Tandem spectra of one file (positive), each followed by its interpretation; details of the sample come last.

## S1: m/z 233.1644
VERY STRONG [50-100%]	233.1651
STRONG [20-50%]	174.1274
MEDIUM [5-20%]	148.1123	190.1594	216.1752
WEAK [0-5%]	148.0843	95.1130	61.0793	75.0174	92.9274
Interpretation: Ion formula C14H21N2O+; adduct and structure open. Confidence 0.99. RT = 8.1 min.
Peaks: 148.1123: C10H14N+ (loss of C4H7NO); 174.1274: C12H16N+ (loss of C2H5NO); 190.1594: C13H20N+ (loss of HNCO); 233.1651: C14H21N2O+ (precursor)

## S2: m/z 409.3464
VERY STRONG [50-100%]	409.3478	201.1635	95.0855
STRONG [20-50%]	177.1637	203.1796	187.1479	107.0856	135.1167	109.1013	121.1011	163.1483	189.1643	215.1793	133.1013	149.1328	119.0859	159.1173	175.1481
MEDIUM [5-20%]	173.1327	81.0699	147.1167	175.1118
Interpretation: Ion formula C29H45O+; adduct and structure open. Confidence 0.99. RT = 8.0 min.
Peaks: 81.0699: C6H9+; 95.0855: C7H11+; 107.0856: C8H11+; 109.1013: C8H13+; 119.0859: C9H11+; 121.1011: C9H13+; 133.1013: C10H13+; 135.1167: C10H15+; 147.1167: C11H15+; 149.1328: C11H17+; 159.1173: C12H15+; 163.1483: C12H19+; 173.1327: C13H17+; 175.1118: C12H15O+; 175.1481: C13H19+; 177.1637: C13H21+; 187.1479: C14H19+; 189.1643: C14H21+; 201.1635: C15H21+; 203.1796: C15H23+; 215.1793: C16H23+; 409.3478: C29H45O+ (precursor)

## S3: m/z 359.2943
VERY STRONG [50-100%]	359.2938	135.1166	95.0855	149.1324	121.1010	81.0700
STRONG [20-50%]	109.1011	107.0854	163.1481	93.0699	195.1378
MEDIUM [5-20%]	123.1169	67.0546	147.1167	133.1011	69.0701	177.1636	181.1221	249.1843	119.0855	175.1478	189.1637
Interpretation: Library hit: Lithocholic acid; C24H40O3; [M+H-H2O]+; CC(CCC(=O)O)C1CCC2C3CCC4CC(O)CCC4(C)C3CCC12C. RT = 6.8 min.
Peaks: 67.0546: C5H7+; 69.0701: C5H9+; 81.0700: C6H9+; 93.0699: C7H9+; 95.0855: C7H11+; 107.0854: C8H11+; 109.1011: C8H13+; 119.0855: C9H11+; 121.1010: C9H13+; 123.1169: C9H15+; 133.1011: C10H13+; 135.1166: C10H15+; 147.1167: C11H15+; 149.1324: C11H17+; 163.1481: C12H19+; 175.1478: C13H19+; 177.1636: C13H21+; 181.1221: C11H17O2+; 189.1637: C14H21+; 195.1378: C12H19O2+; 249.1843: C16H25O2+; 359.2938: C24H39O2+ (precursor)

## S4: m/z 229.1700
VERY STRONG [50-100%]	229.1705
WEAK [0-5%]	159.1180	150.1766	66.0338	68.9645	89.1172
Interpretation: No confident match or formula. RT = 6.4 min

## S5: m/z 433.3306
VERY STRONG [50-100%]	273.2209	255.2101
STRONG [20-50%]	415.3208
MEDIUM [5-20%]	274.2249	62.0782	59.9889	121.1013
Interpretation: Ion formula C27H45O4+; adduct and structure open. Confidence 1.00. RT = 6.8 min.
Peaks: 121.1013: C9H13+; 255.2101: C19H27+; 273.2209: C19H29O+; 415.3208: C27H43O3+ (loss of H2O)

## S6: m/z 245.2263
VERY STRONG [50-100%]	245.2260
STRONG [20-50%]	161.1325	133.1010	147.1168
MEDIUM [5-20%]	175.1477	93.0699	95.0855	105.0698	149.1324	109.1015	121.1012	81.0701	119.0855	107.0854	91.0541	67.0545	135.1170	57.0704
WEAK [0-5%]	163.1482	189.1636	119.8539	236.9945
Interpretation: Ion formula C18H29+; adduct and structure open. Confidence 1.00. RT = 7.9 min.
Peaks: 57.0704: C4H9+; 67.0545: C5H7+; 81.0701: C6H9+; 91.0541: C7H7+; 93.0699: C7H9+; 95.0855: C7H11+; 105.0698: C8H9+; 107.0854: C8H11+; 109.1015: C8H13+; 119.0855: C9H11+; 121.1012: C9H13+; 133.1010: C10H13+; 135.1170: C10H15+; 147.1168: C11H15+ (loss of C7H14); 149.1324: C11H17+ (loss of C7H12); 161.1325: C12H17+ (loss of C6H12); 163.1482: C12H19+ (loss of C6H10); 175.1477: C13H19+ (loss of C5H10); 189.1636: C14H21+ (loss of C4H8); 245.2260: C18H29+ (precursor)

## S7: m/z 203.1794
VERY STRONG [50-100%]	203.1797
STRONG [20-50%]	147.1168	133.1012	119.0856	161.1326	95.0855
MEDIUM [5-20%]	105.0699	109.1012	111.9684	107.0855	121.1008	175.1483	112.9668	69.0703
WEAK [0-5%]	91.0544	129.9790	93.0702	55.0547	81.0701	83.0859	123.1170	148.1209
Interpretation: Ion formula C15H23+; adduct and structure open. Confidence 1.00. RT = 7.7 min.
Peaks: 55.0547: C4H7+; 69.0703: C5H9+; 81.0701: C6H9+; 83.0859: C6H11+; 91.0544: C7H7+; 93.0702: C7H9+; 95.0855: C7H11+; 105.0699: C8H9+ (loss of C7H14); 107.0855: C8H11+ (loss of C7H12); 109.1012: C8H13+ (loss of C7H10); 119.0856: C9H11+ (loss of C6H12); 121.1008: C9H13+ (loss of C6H10); 123.1170: C9H15+ (loss of C6H8); 133.1012: C10H13+ (loss of C5H10); 147.1168: C11H15+ (loss of C4H8); 161.1326: C12H17+ (loss of C3H6); 175.1483: C13H19+ (loss of C2H4); 203.1797: C15H23+ (precursor)

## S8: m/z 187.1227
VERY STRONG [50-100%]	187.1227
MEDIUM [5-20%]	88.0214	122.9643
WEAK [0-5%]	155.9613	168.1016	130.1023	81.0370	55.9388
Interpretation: Unassigned. RT = 7.6 min

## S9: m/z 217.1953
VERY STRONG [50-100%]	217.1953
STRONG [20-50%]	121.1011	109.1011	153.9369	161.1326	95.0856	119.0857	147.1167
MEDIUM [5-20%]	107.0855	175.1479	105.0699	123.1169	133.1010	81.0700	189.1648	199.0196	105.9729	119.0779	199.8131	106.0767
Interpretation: Ion formula C16H25+; adduct and structure open. Confidence 1.00. RT = 7.7 min.
Peaks: 81.0700: C6H9+; 95.0856: C7H11+; 105.0699: C8H9+; 106.0767: C8H10+•; 107.0855: C8H11+; 109.1011: C8H13+; 119.0857: C9H11+ (loss of C7H14); 121.1011: C9H13+ (loss of C7H12); 123.1169: C9H15+ (loss of C7H10); 133.1010: C10H13+ (loss of C6H12); 147.1167: C11H15+ (loss of C5H10); 161.1326: C12H17+ (loss of C4H8); 175.1479: C13H19+ (loss of C3H6); 217.1953: C16H25+ (precursor)

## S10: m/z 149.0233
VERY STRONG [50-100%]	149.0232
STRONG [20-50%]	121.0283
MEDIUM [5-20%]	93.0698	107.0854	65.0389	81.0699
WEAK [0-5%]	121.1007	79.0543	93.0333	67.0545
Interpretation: Ion formula C8H5O3+; adduct and structure open. Confidence 1.00. RT = 6.7 min.
Peaks: 65.0389: C5H5+ (loss of C3O3); 93.0333: C6H5O+ (loss of C2O2); 121.0283: C7H5O2+ (loss of CO); 149.0232: C8H5O3+ (precursor)

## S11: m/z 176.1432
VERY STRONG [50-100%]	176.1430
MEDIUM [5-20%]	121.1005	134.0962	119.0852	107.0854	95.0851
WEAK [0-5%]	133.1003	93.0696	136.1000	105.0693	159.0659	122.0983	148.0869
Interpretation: Ion formula C12H18N+; adduct and structure open. Confidence 0.99. RT = 7.1 min.
Peaks: 93.0696: C7H9+ (loss of C5H9N); 95.0851: C7H11+ (loss of C5H7N); 105.0693: C8H9+ (loss of C4H9N); 107.0854: C8H11+ (loss of C4H7N); 119.0852: C9H11+ (loss of C3H7N); 121.1005: C9H13+ (loss of C3H5N); 133.1003: C10H13+ (loss of C2H5N); 134.0962: C9H12N+ (loss of C3H6); 176.1430: C12H18N+ (precursor)

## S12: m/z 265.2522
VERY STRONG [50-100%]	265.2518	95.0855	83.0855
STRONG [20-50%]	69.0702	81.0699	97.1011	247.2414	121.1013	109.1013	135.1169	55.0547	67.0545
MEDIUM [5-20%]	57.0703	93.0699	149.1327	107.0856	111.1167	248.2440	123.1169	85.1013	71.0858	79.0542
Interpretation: Lipid FA 18:1 (C18H34O2, [M+H-H2O]+), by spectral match. Double-bond position and branching are not determined. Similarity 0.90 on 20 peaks. RT = 6.9 min.
Peaks: 55.0547: C4H7+; 57.0703: C4H9+; 67.0545: C5H7+; 69.0702: C5H9+; 71.0858: C5H11+; 79.0542: C6H7+; 81.0699: C6H9+; 83.0855: C6H11+; 85.1013: C6H13+; 93.0699: C7H9+; 95.0855: C7H11+; 97.1011: C7H13+; 107.0856: C8H11+; 109.1013: C8H13+; 111.1167: C8H15+; 121.1013: C9H13+; 123.1169: C9H15+; 135.1169: C10H15+; 149.1327: C11H17+; 247.2414: C18H31+ (loss of H2O); 265.2518: C18H33O+ (precursor)

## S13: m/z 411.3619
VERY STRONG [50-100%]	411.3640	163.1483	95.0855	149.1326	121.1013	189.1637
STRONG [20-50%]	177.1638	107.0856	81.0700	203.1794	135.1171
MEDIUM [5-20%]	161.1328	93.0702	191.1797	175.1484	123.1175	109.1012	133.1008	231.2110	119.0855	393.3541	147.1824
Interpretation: Ion formula C29H47O+; adduct and structure open. Class: Prenol lipids. Confidence 1.00. RT = 7.6 min.
Peaks: 81.0700: C6H9+; 93.0702: C7H9+; 95.0855: C7H11+; 107.0856: C8H11+; 109.1012: C8H13+; 119.0855: C9H11+; 121.1013: C9H13+; 123.1175: C9H15+; 133.1008: C10H13+; 135.1171: C10H15+; 149.1326: C11H17+; 161.1328: C12H17+; 163.1483: C12H19+; 175.1484: C13H19+; 177.1638: C13H21+; 189.1637: C14H21+; 191.1797: C14H23+; 203.1794: C15H23+; 231.2110: C17H27+; 411.3640: C29H47O+ (precursor)

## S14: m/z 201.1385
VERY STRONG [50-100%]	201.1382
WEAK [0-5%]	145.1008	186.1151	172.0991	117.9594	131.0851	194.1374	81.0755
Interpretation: Ion formula C13H17N2+; adduct and structure open. Confidence 0.96. RT = 7.7 min.
Peaks: 131.0851: C10H11+ (loss of C3H6N2); 145.1008: C11H13+ (loss of C2H4N2); 172.0991: C11H12N2+•; 186.1151: C12H14N2+•; 201.1382: C13H17N2+ (precursor)

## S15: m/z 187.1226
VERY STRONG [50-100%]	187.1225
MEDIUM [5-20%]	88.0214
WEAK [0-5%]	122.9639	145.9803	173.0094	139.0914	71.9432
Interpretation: No confident match or formula. RT = 8.3 min

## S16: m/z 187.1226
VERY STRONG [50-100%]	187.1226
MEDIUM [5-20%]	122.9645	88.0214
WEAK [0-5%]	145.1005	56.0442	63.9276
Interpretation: Not annotated. RT = 8.1 min

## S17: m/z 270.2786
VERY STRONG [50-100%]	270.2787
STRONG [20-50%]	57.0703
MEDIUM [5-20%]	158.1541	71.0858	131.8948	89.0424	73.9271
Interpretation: Ion C17H36NO+, likely [M+H]+ of C17H35NO; structure open. Confidence 0.94. RT = 7.8 min.
Candidates for C17H35NO [M+H]+, with the chance of each: N,N-bis(2-ethylhexyl)formamide, CCCCC(CC)CN(C=O)CC(CC)CCCC: 0.28; N,N-dioctylformamide, CCCCCCCCN(C=O)CCCCCCCC: 0.06; N-octylnonanamide, CCCCCCCCNC(=O)CCCCCCCC: 0.04; none of these: 0.62
Peaks: 57.0703: C4H9+; 71.0858: C5H11+; 158.1541: C9H20NO+; 270.2787: C17H36NO+ (precursor)

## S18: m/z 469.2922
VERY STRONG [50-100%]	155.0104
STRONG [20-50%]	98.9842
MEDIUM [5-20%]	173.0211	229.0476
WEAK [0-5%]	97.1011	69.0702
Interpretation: [M+H]+ of LPG O-16:1, C22H45O8P. Confidence 0.92. RT = 6.6 min.
Peaks: 69.0702: C5H9+; 97.1011: C7H13+; 98.9842: H4O4P+; 155.0104: C3H8O5P+; 173.0211: C3H10O6P+; 229.0476: C6H14O7P+

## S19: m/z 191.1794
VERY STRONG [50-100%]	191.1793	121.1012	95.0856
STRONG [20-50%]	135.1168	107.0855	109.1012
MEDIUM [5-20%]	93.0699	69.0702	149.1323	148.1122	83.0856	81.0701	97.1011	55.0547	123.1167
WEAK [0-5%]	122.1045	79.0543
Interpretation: Ion formula C14H23+; adduct and structure open. Confidence 1.00. RT = 7.6 min.
Peaks: 55.0547: C4H7+; 69.0702: C5H9+; 79.0543: C6H7+; 81.0701: C6H9+; 83.0856: C6H11+; 93.0699: C7H9+ (loss of C7H14); 95.0856: C7H11+ (loss of C7H12); 97.1011: C7H13+ (loss of C7H10); 107.0855: C8H11+ (loss of C6H12); 109.1012: C8H13+ (loss of C6H10); 121.1012: C9H13+ (loss of C5H10); 123.1167: C9H15+ (loss of C5H8); 135.1168: C10H15+ (loss of C4H8); 149.1323: C11H17+ (loss of C3H6); 191.1793: C14H23+ (precursor)

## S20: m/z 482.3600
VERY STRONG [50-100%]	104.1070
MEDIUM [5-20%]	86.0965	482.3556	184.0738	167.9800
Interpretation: Lipid LPC O-16:0 (C24H52NO6P, [M+H]+), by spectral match. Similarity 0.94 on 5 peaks. RT = 6.4 min.
Peaks: 86.0965: C5H12N+; 104.1070: C5H14NO+; 184.0738: C5H15NO4P+; 482.3556: C24H53NO6P+ (precursor)

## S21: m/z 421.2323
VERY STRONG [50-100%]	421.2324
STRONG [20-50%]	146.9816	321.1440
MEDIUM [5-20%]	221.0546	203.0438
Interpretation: Ion C18H39NaO7P+, likely [M+Na]+ of C18H39O7P; structure open. Class: Organic phosphoric acids and derivatives. Confidence 1.00. RT = 6.5 min.
Candidates for C18H39O7P [M+Na]+, with the chance of each: Tri(butoxyethyl)phosphate, CCCCOCCOP(=O)(OCCOCCCC)OCCOCCCC: 0.17; none of these: 0.83
Peaks: 146.9816: C2H5NaO4P+; 203.0438: C6H13NaO4P+; 221.0546: C6H15NaO5P+; 321.1440: C12H27NaO6P+; 421.2324: C18H39NaO7P+ (precursor)

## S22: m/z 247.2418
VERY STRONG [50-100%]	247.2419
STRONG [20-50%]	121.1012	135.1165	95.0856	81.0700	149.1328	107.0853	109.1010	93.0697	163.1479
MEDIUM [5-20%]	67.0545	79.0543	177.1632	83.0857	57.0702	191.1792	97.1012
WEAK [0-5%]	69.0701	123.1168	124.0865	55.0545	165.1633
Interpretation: Ion formula C18H31+; adduct and structure open. Confidence 1.00. RT = 6.9 min.
Peaks: 55.0545: C4H7+; 57.0702: C4H9+; 67.0545: C5H7+; 69.0701: C5H9+; 79.0543: C6H7+; 81.0700: C6H9+; 83.0857: C6H11+; 93.0697: C7H9+; 95.0856: C7H11+; 97.1012: C7H13+; 107.0853: C8H11+; 109.1010: C8H13+; 121.1012: C9H13+; 123.1168: C9H15+; 135.1165: C10H15+; 149.1328: C11H17+ (loss of C7H14); 163.1479: C12H19+ (loss of C6H12); 165.1633: C12H21+ (loss of C6H10); 177.1632: C13H21+ (loss of C5H10); 191.1792: C14H23+ (loss of C4H8); 247.2419: C18H31+ (precursor)

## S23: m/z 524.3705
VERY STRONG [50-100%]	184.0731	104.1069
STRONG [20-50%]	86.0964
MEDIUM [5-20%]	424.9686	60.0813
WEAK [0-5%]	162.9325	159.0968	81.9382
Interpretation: Fragments are those of a lysophosphatidylcholine. Mass fits LPC 18:0, C26H54NO7P, as [M+H]+. RT = 6.9 min.
Peaks: 60.0813: C3H10N+; 86.0964: C5H12N+; 104.1069: C5H14NO+; 184.0731: C5H15NO4P+

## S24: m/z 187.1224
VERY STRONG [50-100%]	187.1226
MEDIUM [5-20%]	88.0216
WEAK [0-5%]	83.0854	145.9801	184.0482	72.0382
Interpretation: Unassigned. RT = 7.4 min

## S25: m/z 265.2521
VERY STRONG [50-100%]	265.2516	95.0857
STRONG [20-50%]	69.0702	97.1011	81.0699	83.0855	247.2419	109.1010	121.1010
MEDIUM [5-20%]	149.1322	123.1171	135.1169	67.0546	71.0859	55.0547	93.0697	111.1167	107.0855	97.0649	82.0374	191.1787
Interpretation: C18H34O2, seen as [M+H-H2O]+: FA 18:1. Double-bond position and branching are not determined. Class: fatty acid. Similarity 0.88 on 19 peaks. RT = 8.3 min.
Peaks: 55.0547: C4H7+; 67.0546: C5H7+; 69.0702: C5H9+; 71.0859: C5H11+; 81.0699: C6H9+; 83.0855: C6H11+; 93.0697: C7H9+; 95.0857: C7H11+; 97.0649: C6H9O+; 97.1011: C7H13+; 107.0855: C8H11+; 109.1010: C8H13+; 111.1167: C8H15+; 121.1010: C9H13+; 123.1171: C9H15+; 135.1169: C10H15+; 149.1322: C11H17+; 191.1787: C14H23+ (loss of C4H10O); 247.2419: C18H31+ (loss of H2O); 265.2516: C18H33O+ (precursor)

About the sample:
Organism or sample type: Rattus
Instrument: Q Exactive
Preparation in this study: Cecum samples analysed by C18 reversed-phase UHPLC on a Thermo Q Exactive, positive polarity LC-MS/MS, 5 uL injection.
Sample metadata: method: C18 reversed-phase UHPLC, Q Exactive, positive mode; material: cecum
Dataset: SEED - Rat Cecum
